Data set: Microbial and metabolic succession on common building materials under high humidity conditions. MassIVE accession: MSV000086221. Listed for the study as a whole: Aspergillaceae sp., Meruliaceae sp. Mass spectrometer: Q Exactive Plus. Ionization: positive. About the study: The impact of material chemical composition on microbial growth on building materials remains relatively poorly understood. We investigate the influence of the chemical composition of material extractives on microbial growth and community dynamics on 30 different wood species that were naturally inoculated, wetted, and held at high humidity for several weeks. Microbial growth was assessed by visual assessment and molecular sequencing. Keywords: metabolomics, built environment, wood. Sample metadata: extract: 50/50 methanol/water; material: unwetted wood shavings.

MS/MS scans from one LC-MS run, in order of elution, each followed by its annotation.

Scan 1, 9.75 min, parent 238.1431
107.049 | 1000 (C7H7O+); 185.096 | 524 (C13H13O+ (loss of 2 H2O + NH3)); 203.106 | 332 (C13H15O2+ (loss of H2O + NH3)); 133.065 | 64 (C9H9O+); 186.099 | 47; 127.075 | 44 (C7H11O2+); 81.070 | 43 (C6H9+); 163.075 | 36; 108.052 | 35; 105.033 | 34; 157.065 | 31; 159.080 | 30; 157.101 | 28; 177.091 | 27; 204.110 | 27; 109.065 | 27; 123.044 | 24; 221.116 | 19; 59.049 | 14.
Identity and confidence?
Ion C13H20NO3+, likely [M+NH4]+ of C13H16O3; structure open. (p = 0.95).
Possible structures for C13H16O3 [M+NH4]+ (probability): 3-(2-methyl-3,4-dihydrochromen-2-yl)propanoic acid, CC1(CCC(=O)O)CCc2ccccc2O1: 20% | 5-[2-(4-hydroxyphenyl)ethyl]-5-methyloxolan-2-one, CC1(CCc2ccc(O)cc2)CCC(=O)O1: 7% | O=C1CCC(CCCc2ccc(O)cc2)O1 (in silico): 3% | something else: 70%

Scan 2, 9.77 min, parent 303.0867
229.086 | 1000 (C14H13O3+ (loss of C2H2O3)); 285.075 | 994 (C16H13O5+ (loss of H2O)); 151.039 | 285 (C8H7O3+); 257.081 | 259 (C15H13O4+ (loss of CH2O2)); 137.060 | 255 (C8H9O2+); 137.023 | 225 (C7H5O3+); 107.049 | 163 (C7H7O+); 75.026 | 143; 123.044 | 137 (C7H7O2+); 135.044 | 131 (C8H7O2+); 286.079 | 126; 153.054 | 118 (C8H9O3+); 108.052 | 105; 165.055 | 99 (C9H9O3+); 149.060 | 93 (C9H9O2+); 163.039 | 90 (C9H7O3+); 149.023 | 84 (C8H5O3+); 286.217 | 80; 230.091 | 80; 179.033 | 57 (C9H7O4+); 193.049 | 44 (C10H9O4+); 133.065 | 40; 275.091 | 39; 69.070 | 39; 285.107 | 38; 215.070 | 38; 287.051 | 36; 93.070 | 33; 138.026 | 33; 242.055 | 31; 161.059 | 29; 109.101 | 29; 155.032 | 28; 121.065 | 28; 263.286 | 28; 147.044 | 27.
Which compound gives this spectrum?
Ion C16H15O6+, likely [M+H]+ of C16H14O6; structure open. (p = 0.99).
Possible structures for C16H14O6 [M+H]+ (probability): 4'-Methoxy-2',3,7-trihydroxyisoflavanone, COc1ccc(C2(O)COc3cc(O)ccc3C2=O)c(O)c1: 19% | COc1ccc(C2C(=O)Oc3cc(O)ccc3C2O)c(O)c1: 5% | something else: 76%

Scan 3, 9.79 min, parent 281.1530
107.049 | 1000 (C7H7O+); 133.065 | 626 (C9H9O+); 147.080 | 366 (C10H11O+); 187.111 | 359 (C13H15O+ (loss of C6H6O)); 161.096 | 140 (C11H13O+); 145.065 | 62 (C10H9O+); 121.065 | 60 (C8H9O+); 108.052 | 38; 134.068 | 32; 159.080 | 25; 281.154 | 24 (C19H21O2+ precursor); 173.096 | 24; 188.115 | 23; 148.083 | 19; 105.070 | 14; 159.116 | 13; 149.095 | 12.
What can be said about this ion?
Composition C19H21O2+; not identified further. (p = 0.98)
